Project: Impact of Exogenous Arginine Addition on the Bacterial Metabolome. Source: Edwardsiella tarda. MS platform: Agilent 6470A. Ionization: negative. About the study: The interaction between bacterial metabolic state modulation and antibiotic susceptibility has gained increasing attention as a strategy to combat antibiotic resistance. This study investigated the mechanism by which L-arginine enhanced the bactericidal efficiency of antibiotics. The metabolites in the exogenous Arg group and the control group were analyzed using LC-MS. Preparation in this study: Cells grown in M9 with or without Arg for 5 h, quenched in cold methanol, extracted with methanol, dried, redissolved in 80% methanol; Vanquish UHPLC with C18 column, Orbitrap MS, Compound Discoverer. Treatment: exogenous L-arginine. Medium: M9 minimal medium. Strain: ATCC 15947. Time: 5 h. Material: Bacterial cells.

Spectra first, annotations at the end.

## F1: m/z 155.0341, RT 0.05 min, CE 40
51.0228 [0.048] C4H3-,
55.0178 [0.053],
67.0176 [0.112] C4H3O- (loss of C3H4O3),
68.9970 [0.056] C3HO2- (loss of C4H6O2),
69.0334 [0.031],
71.0126 [0.059] C3H3O2- (loss of C4H4O2),
79.0176 [0.079] C5H3O- (loss of C2H4O3),
83.0126 [0.079] C4H3O2- (loss of C3H4O2),
83.0491 [0.032],
85.0282 [0.085],
95.0126 [0.540] C5H3O2- (loss of C2H4O2),
96.9921 [0.066] C4HO3- (loss of C3H6O),
97.0284 [0.041] C5H5O2- (loss of C2H2O2),
99.0075 [0.050],
110.9832 [0.055],
111.0074 [0.201] C5H3O3- (loss of C2H4O),
111.0438 [0.075],
112.0154 [0.515],
113.0229 [0.031] C5H5O3- (loss of C2H2O),
123.0075 [0.297],
125.0234 [0.035],
127.0026 [0.114],
127.0389 [0.043],
139.0027 [0.032],
140.0103 [1.000],
140.9816 [0.032],
141.0181 [0.082],
155.0339 [0.336] C7H7O4- precursor
## F2: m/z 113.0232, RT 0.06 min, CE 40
55.0177 [0.104] C3H3O- (loss of C2H2O2),
57.0333 [0.247] C3H5O- (loss of C2O2),
58.0286 [0.147],
59.0125 [0.027],
68.9943 [0.529],
69.0334 [0.065] C4H5O- (loss of CO2),
71.0126 [0.107] C3H3O2- (loss of C2H2O),
72.0078 [0.453],
72.9919 [0.100] C2HO3- (loss of C3H4),
81.9516 [0.028],
83.0126 [0.048] C4H3O2- (loss of CH2O),
84.0204 [0.077],
84.9918 [0.086] C3HO3- (loss of C2H4),
85.0283 [1.000] C4H5O2- (loss of CO),
86.0233 [0.060],
86.0314 [0.032],
95.9510 [0.076],
97.9302 [0.142],
97.9995 [0.048],
113.0229 [0.733] C5H5O3- precursor
## F3: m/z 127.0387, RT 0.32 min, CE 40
55.0178 [0.305] C3H3O- (loss of C3H4O2),
57.0334 [0.098] C3H5O- (loss of C3H2O2),
58.0286 [0.126],
63.9434 [0.056],
67.0178 [0.106] C4H3O- (loss of C2H4O2),
68.9969 [0.160] C3HO2- (loss of C3H6O),
71.0126 [0.961] C3H3O2- (loss of C3H4O),
81.0326 [0.047] C5H5O- (loss of CH2O2),
82.0289 [0.092],
83.0126 [0.346] C4H3O2- (loss of C2H4O),
85.0281 [0.205] C4H5O2- (loss of C2H2O),
86.0234 [0.557],
95.0126 [0.243] C5H3O2- (loss of CH4O),
99.0075 [1.000] C4H3O3- (loss of C2H4),
99.0440 [0.062] C5H7O2- (loss of CO),
100.0107 [0.067],
100.0393 [0.160],
105.9716 [0.045],
111.0080 [0.044] C5H3O3- (loss of CH4),
112.0154 [0.273],
127.0392 [0.365] C6H7O3- precursor
## F4: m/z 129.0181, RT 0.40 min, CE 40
57.0334 [0.051] C3H5O- (loss of C2O3),
58.0286 [0.034],
59.0126 [0.049] C2H3O2- (loss of C3H2O2),
68.9969 [1.000] C3HO2- (loss of C2H4O2),
70.0001 [0.022],
71.0125 [0.089] C3H3O2- (loss of C2H2O2),
72.9920 [0.132] C2HO3- (loss of C3H4O),
73.0282 [0.075] C3H5O2- (loss of C2O2),
85.0281 [0.069] C4H5O2- (loss of CO2),
85.0644 [0.026],
87.0075 [0.088] C3H3O3- (loss of C2H2O),
96.9918 [0.176] C4HO3- (loss of CH4O),
99.0075 [0.095] C4H3O3- (loss of CH2O),
101.0231 [0.080] C4H5O3- (loss of CO),
105.9527 [0.020],
111.0079 [0.032],
113.9945 [0.306],
115.0023 [0.070] C4H3O4- (loss of CH2),
129.0181 [0.442] C5H5O4- precursor
## F5: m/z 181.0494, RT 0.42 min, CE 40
50.9462 [0.274],
93.0334 [0.302] C6H5O- (loss of C3H4O3),
94.0284 [0.312],
95.0126 [0.438] C5H3O2- (loss of C4H6O2),
95.0490 [0.304] C6H7O- (loss of C3H2O3),
109.0285 [0.678] C6H5O2- (loss of C3H4O2),
110.0236 [0.297],
111.0080 [0.340] C5H3O3- (loss of C4H6O),
121.0285 [0.463] C7H5O2- (loss of C2H4O2),
123.0082 [0.617],
123.0443 [0.281] C7H7O2- (loss of C2H2O2),
137.0242 [0.488] C7H5O3- (loss of C2H4O),
139.0026 [0.304],
140.0345 [0.625],
151.0027 [0.314],
152.0355 [0.350],
166.0265 [0.707],
181.0499 [1.000] C9H9O4- precursor
## F6: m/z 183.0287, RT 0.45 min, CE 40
58.0285 [0.241],
68.9969 [0.418] C3HO2-,
69.0334 [0.351] C4H5O-,
71.0125 [0.154] C3H3O2-,
79.0175 [0.211] C5H3O-,
81.0333 [0.301] C5H5O-,
83.0126 [0.312] C4H3O2-,
83.0484 [0.161] C5H7O- (loss of C3O4),
85.0282 [0.242] C4H5O2- (loss of C4H2O3),
94.9636 [0.164],
95.0125 [0.325] C5H3O2- (loss of C3H4O3),
97.0279 [0.312] C5H5O2- (loss of C3H2O3),
98.0234 [0.288],
99.0077 [0.235] C4H3O3- (loss of C4H4O2),
109.0282 [0.258] C6H5O2- (loss of C2H2O3),
111.0072 [0.424] C5H3O3- (loss of C3H4O2),
111.0438 [0.263] C6H7O2- (loss of C2O3),
123.0074 [0.356],
125.0228 [0.350] C6H5O3- (loss of C2H2O2),
139.0394 [0.215] C7H7O3- (loss of CO2),
140.0102 [0.285],
140.0332 [0.169],
151.0028 [0.367],
152.9818 [0.324],
155.0337 [0.181] C7H7O4- (loss of CO),
168.0055 [0.853],
169.0129 [0.367] C7H5O5- (loss of CH2),
183.0278 [1.000] C8H7O5- precursor
## F7: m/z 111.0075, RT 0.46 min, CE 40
55.0177 [0.154] C3H3O- (loss of C2O2),
67.0177 [0.177] C4H3O- (loss of CO2),
68.0129 [0.010],
68.9970 [0.010],
70.0284 [0.032],
71.0125 [0.025],
79.9561 [0.061],
83.0126 [0.308] C4H3O2- (loss of CO),
83.0490 [0.014],
84.0077 [0.006],
84.0160 [0.008],
111.0076 [1.000] C5H3O3- precursor
## F8: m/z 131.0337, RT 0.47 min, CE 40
56.9270 [0.067],
59.0126 [0.198] C2H3O2- (loss of C3H4O2),
68.9968 [0.136] C3HO2- (loss of C2H6O2),
71.0125 [0.124] C3H3O2- (loss of C2H4O2),
72.9920 [0.166] C2HO3- (loss of C3H6O),
85.0644 [0.109],
87.0438 [0.216] C4H7O2- (loss of CO2),
99.0073 [0.309] C4H3O3- (loss of CH4O),
100.9867 [0.876] C3HO4- (loss of C2H6),
106.1321 [0.071],
116.0103 [1.000],
125.1655 [0.079],
131.0339 [0.175] C5H7O4- precursor
## F9: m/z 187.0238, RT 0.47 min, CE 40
55.0177 [0.164] C3H3O-,
59.0125 [0.109] C2H3O2-,
67.0174 [0.123] C4H3O-,
68.9969 [0.363] C3HO2-,
69.0331 [0.145] C4H5O-,
71.0126 [0.296] C3H3O2-,
72.9918 [0.108] C2HO3-,
83.0126 [0.291] C4H3O2-,
85.0281 [0.141] C4H5O2-,
95.0124 [0.192] C5H3O2- (loss of C2H4O4),
97.0279 [0.110] C5H5O2- (loss of C2H2O4),
99.0074 [1.000] C4H3O3- (loss of C3H4O3),
111.0075 [0.320] C5H3O3- (loss of C2H4O3),
113.0231 [0.341] C5H5O3- (loss of C2H2O3),
123.0073 [0.138],
125.0233 [0.145] C6H5O3- (loss of CH2O3),
127.0023 [0.371] C5H3O4- (loss of C2H4O2),
128.0101 [0.117],
129.0176 [0.137] C5H5O4- (loss of C2H2O2),
140.0102 [0.142],
141.0181 [0.113] C6H5O4- (loss of CH2O2),
144.0049 [0.134],
154.9969 [0.114],
155.0333 [0.129],
157.0127 [0.183] C6H5O5- (loss of CH2O),
159.0288 [0.292] C6H7O5- (loss of CO),
172.0358 [0.201],
187.0242 [0.486] C7H7O6- precursor
## F10: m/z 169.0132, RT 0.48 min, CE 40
55.0177 [0.074] C3H3O-,
65.0019 [0.212] C4HO-,
67.0178 [0.086] C4H3O-,
68.9970 [0.129] C3HO2-,
69.0335 [0.070] C4H5O- (loss of C3O4),
71.0126 [0.079] C3H3O2- (loss of C4H2O3),
81.0335 [0.072] C5H5O- (loss of C2O4),
82.0050 [0.077],
83.0128 [0.136] C4H3O2- (loss of C3H2O3),
85.0282 [0.146] C4H5O2- (loss of C3O3),
95.0129 [0.093] C5H3O2- (loss of C2H2O3),
97.0283 [0.238] C5H5O2- (loss of C2O3),
97.0648 [0.098],
97.9997 [0.230],
99.0076 [0.142] C4H3O3- (loss of C3H2O2),
109.9995 [0.390],
111.0075 [0.267] C5H3O3- (loss of C2H2O2),
113.0230 [0.075] C5H5O3- (loss of C2O2),
124.9868 [0.067],
125.0233 [0.334] C6H5O3- (loss of CO2),
125.0599 [0.082],
125.9946 [0.711],
137.0235 [0.073],
139.0024 [0.159],
141.0183 [0.445] C6H5O4- (loss of CO),
153.9897 [0.948],
154.0261 [0.073],
169.0130 [1.000] C7H5O5- precursor
## F11: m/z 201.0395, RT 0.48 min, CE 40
55.0177 [0.091] C3H3O-,
59.0125 [0.096] C2H3O2-,
68.9969 [0.361] C3HO2-,
69.0333 [0.086] C4H5O-,
71.0125 [0.264] C3H3O2-,
73.0282 [0.108] C3H5O2-,
75.0074 [0.144] C2H3O3-,
83.0126 [0.200] C4H3O2-,
85.0279 [0.095] C4H5O2-,
97.0278 [0.132] C5H5O2-,
97.9994 [0.148],
99.0073 [0.498] C4H3O3-,
109.9998 [0.153],
111.0074 [0.252] C5H3O3- (loss of C3H6O3),
113.0230 [0.281] C5H5O3- (loss of C3H4O3),
125.0227 [0.199] C6H5O3- (loss of C2H4O3),
125.9944 [0.425],
127.0023 [0.193] C5H3O4- (loss of C3H6O2),
139.0018 [0.097],
141.0177 [0.269] C6H5O4- (loss of C2H4O2),
142.0260 [0.143],
153.9904 [0.134],
169.0130 [0.236] C7H5O5- (loss of CH4O),
171.0283 [0.164] C7H7O5- (loss of CH2O),
173.0447 [0.280] C7H9O5- (loss of CO),
186.0156 [0.181],
186.0523 [0.129],
201.0399 [1.000] C8H9O6- precursor
## F12: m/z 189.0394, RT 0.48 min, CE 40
55.0177 [0.189] C3H3O-,
58.0050 [0.168],
59.0126 [0.408] C2H3O2-,
67.0177 [0.202] C4H3O-,
68.9968 [0.297] C3HO2-,
71.0127 [0.721] C3H3O2-,
72.9917 [1.000] C2HO3-,
73.0283 [0.305] C3H5O2-,
75.0077 [0.198] C2H3O3-,
83.0125 [0.231] C4H3O2-,
85.0283 [0.423] C4H5O2-,
85.9994 [0.169],
87.0077 [0.771] C3H3O3-,
95.0126 [0.204] C5H3O2- (loss of C2H6O4),
97.9995 [0.236],
99.0075 [0.614] C4H3O3- (loss of C3H6O3),
100.9867 [0.142] C3HO4- (loss of C4H8O2),
101.0231 [0.390] C4H5O3- (loss of C3H4O3),
111.0074 [0.316] C5H3O3- (loss of C2H6O3),
112.0155 [0.194],
113.0232 [0.319] C5H5O3- (loss of C2H4O3),
115.0022 [0.544] C4H3O4- (loss of C3H6O2),
117.0176 [0.241] C4H5O4- (loss of C3H4O2),
129.0181 [0.464] C5H5O4- (loss of C2H4O2),
157.0131 [0.246] C6H5O5- (loss of CH4O),
171.0281 [0.198] C7H7O5- (loss of H2O),
174.0160 [0.191],
189.0402 [0.814] C7H9O6- precursor
## F13: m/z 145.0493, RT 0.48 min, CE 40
53.0252 [0.062],
64.0656 [0.065],
66.9981 [0.069],
71.0125 [0.133] C3H3O2- (loss of C3H6O2),
83.0129 [0.066] C4H3O2- (loss of C2H6O2),
85.9996 [0.164],
87.0075 [0.079] C3H3O3- (loss of C3H6O),
113.0232 [1.000] C5H5O3- (loss of CH4O),
126.9633 [0.365],
145.0494 [0.237] C6H9O4- precursor
## F14: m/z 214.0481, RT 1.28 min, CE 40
78.9579 [1.000] O3P-,
123.8766 [0.071],
140.0108 [0.714] C2H7NO4P- (loss of C3H6O2),
152.9949 [0.192] C3H6O5P- (loss of C2H7NO),
155.8669 [0.069],
214.0482 [0.967] C5H13NO6P- precursor
## F15: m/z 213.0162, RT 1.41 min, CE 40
61.9872 [0.040],
78.9578 [1.000] O3P-,
96.9684 [0.791] H2O4P-,
99.9248 [0.036],
103.9192 [0.036],
120.8976 [0.028],
123.8764 [0.189],
138.9790 [0.298] C2H4O5P- (loss of C3H6O2),
140.0107 [0.081],
150.9146 [0.086],
155.8666 [0.150],
168.9246 [0.025],
176.8578 [0.030],
177.9327 [0.029],
199.9112 [0.020],
213.0171 [0.134] C5H10O7P- precursor
## F16: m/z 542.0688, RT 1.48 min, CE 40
78.9578 [1.000] O3P-,
96.9683 [0.263] H2O4P-,
134.0464 [0.099],
158.9247 [0.136],
176.9348 [0.040],
219.0722 [0.177],
272.9576 [0.022],
274.9745 [0.051],
346.0555 [0.493],
408.0124 [0.028],
519.9490 [0.023],
542.0696 [0.305] C15H22N5O13P2- precursor
## F17: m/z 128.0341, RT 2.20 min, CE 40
55.0172 [0.017] C3H3O- (loss of C2H3NO2),
68.9973 [0.031] C3HO2- (loss of C2H5NO),
82.0286 [0.055] C4H4NO- (loss of CH2O2),
84.0758 [0.019],
84.9842 [0.020],
85.0283 [0.033] C4H5O2- (loss of HNCO),
86.0235 [0.057] C3H4NO2- (loss of C2H2O),
100.0389 [0.031] C4H6NO2- (loss of CO),
113.9951 [0.023],
128.0341 [1.000] C5H6NO3- precursor
## F18: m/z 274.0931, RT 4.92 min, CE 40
58.0286 [0.056] C2H4NO-,
71.0125 [0.047] C3H3O2-,
89.0232 [0.635] C3H5O3-,
100.0393 [0.070] C4H6NO2-,
112.0388 [0.031] C5H6NO2-,
124.0392 [0.014],
136.0392 [0.016],
142.0500 [0.023],
154.0498 [0.015],
202.0717 [0.033] C8H12NO5- (loss of C3H4O2),
232.0818 [0.043] C9H14NO6- (loss of C2H2O),
274.0933 [1.000] C11H16NO7- precursor
## F19: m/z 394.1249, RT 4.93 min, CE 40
58.9532 [0.026],
82.0288 [0.040],
83.0154 [0.029],
92.0493 [0.063] C6H6N-,
102.0547 [0.420] C4H8NO2-,
128.0341 [1.000] C5H6NO3-,
135.0554 [0.033],
136.0394 [0.261] C7H6NO2-,
146.0446 [0.694] C5H8NO4-,
202.0983 [0.043] C11H12N3O-,
203.0809 [0.035],
246.0880 [0.029],
265.0819 [0.084] C12H13N2O5-,
376.1158 [0.179] C17H18N3O7- (loss of H2O),
394.1256 [0.696] C17H20N3O8- precursor
## F20: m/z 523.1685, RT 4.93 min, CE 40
82.0287 [0.025],
84.0441 [0.026],
102.0548 [0.175] C4H8NO2-,
127.0500 [0.029],
128.0343 [1.000] C5H6NO3-,
136.0392 [0.114] C7H6NO2-,
146.0448 [0.246] C5H8NO4-,
195.0763 [0.025],
239.0670 [0.042],
247.0720 [0.032],
257.0777 [0.070],
275.0885 [0.079],
376.1143 [0.025],
394.1255 [0.050],
505.1575 [0.088] C22H25N4O10- (loss of H2O),
523.1680 [0.490] C22H27N4O11- precursor
## F21: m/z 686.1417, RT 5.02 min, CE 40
78.9578 [1.000] O3P- metaphosphate,
96.9683 [0.091] H2O4P- dihydrogen phosphate,
134.0461 [0.071],
158.9249 [0.082],
208.0383 [0.051],
339.0804 [0.166],
346.0564 [0.076],
686.1391 [0.397] C21H34N7O13P2S- precursor
## F22: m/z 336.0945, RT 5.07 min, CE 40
133.0508 [0.079],
176.0565 [0.303],
203.0429 [0.128],
204.0516 [1.000] C8H6N5O2-,
336.0951 [0.833] C13H14N5O6- precursor

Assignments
F1 (155.0341): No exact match. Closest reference: 1-(2,4-Dihydroxy-6-methoxyphenyl)ethan-1-one, COc1cc(O)cc(O)c1C(C)=O ([M-H]- 181.0506), shifted by -26.0157 (-C2H2). Formula C7H8O4, [M-H]-. Treat the relationship as a lead only.
F2 (113.0232): The ion is C5H5O3-. Possibly formed in the source.
F3 (127.0387): The ion is C6H7O3-.
F4 (129.0181): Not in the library, but it fragments like ascorbic acid (OCC(O)c1oc(O)c(O)c1O) offset by -46.0055 = -CH2O2. Formula C5H6O4, [M-H]-. Treat the relationship as a lead only.
F5 (181.0494): The ion is C9H9O4-. Class: Benzene and substituted derivatives.
F6 (183.0287): The ion is C8H7O5-.
F7 (111.0075): Tentative composition C5H3O3-.
F8 (131.0337): The ion is C5H7O4-.
F9 (187.0238): The ion is C7H7O6-.
F10 (169.0132): The ion is C7H5O5-.
F11 (201.0395): Tentative composition C8H9O6-.
F12 (189.0394): The ion is C7H9O6-.
F13 (145.0493): The ion is C6H9O4-.
F14 (214.0481): The ion is C5H13NO6P-. Class: Glycerophospholipids.
F15 (213.0162): The ion is C5H10O7P-.
F16 (542.0688): Ion C15H22N5O13P2-, likely [M-H]- of C15H23N5O13P2; structure open. Class: Purine nucleotides.
F17 (128.0341): The ion is C5H6NO3-.
F18 (274.0931): Ion C11H16NO7-, likely [M-H]- of C11H17NO7; structure open.
Candidates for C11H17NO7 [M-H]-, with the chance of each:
  CC(O)=NC1C2OCC(O2)C(O)C1OC(C)C(=O)O (0.43)
  CC(=O)NC1C2COC(O2)C(O)C1OC(C)C(=O)O (0.06)
  other (0.51)
F19 (394.1249): Ion C17H20N3O8-, likely [M-H]- of C17H21N3O8; structure open. Class: Carboxylic acids and derivatives.
Candidates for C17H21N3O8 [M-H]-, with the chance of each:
  Nc1ccc(C(=O)NC(CCC(=O)O)C(=O)NC(CCC(=O)O)C(=O)O)cc1 (0.08)
  Nc1ccc(C(=O)NC(CCC(=O)NC(CCC(=O)O)C(=O)O)C(=O)O)cc1 (in silico) (0.07)
  other (0.85)
F20 (523.1685): Ion C22H27N4O11-, likely [M-H]- of C22H28N4O11; structure open.
Candidates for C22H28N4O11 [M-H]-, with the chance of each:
  Nc1ccc(C(=O)NC(CCC(=O)NC(CCC(=O)NC(CCC(=O)O)C(=O)O)C(=O)O)C(=O)O)cc1 (0.49)
  Nc1ccc(C(=O)NC(CCC(=O)O)C(=O)NC(CCC(=O)O)C(=O)NC(CCC(=O)O)C(=O)O)cc1 (0.03)
  other (0.48)
F21 (686.1417): 3'-Dephosphocoenzyme A, CC(C)(COP(=O)(O)OP(=O)(O)OCC1OC(n2cnc3c(N)ncnc32)C(O)C1O)C(O)C(=O)NCCC(=O)NCCS; C21H35N7O13P2S, [M-H]-. No standard was run. Class: Purine nucleotides.
Candidates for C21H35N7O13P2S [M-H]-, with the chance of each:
  3'-Dephosphocoenzyme A, CC(C)(COP(=O)(O)OP(=O)(O)OCC1OC(n2cnc3c(N)ncnc32)C(O)C1O)C(O)C(=O)NCCC(=O)NCCS (0.97)
  other (0.03)
F22 (336.0945): Ion C13H14N5O6-, likely [M-H]- of C13H15N5O6; structure open. Class: Purine nucleosides.
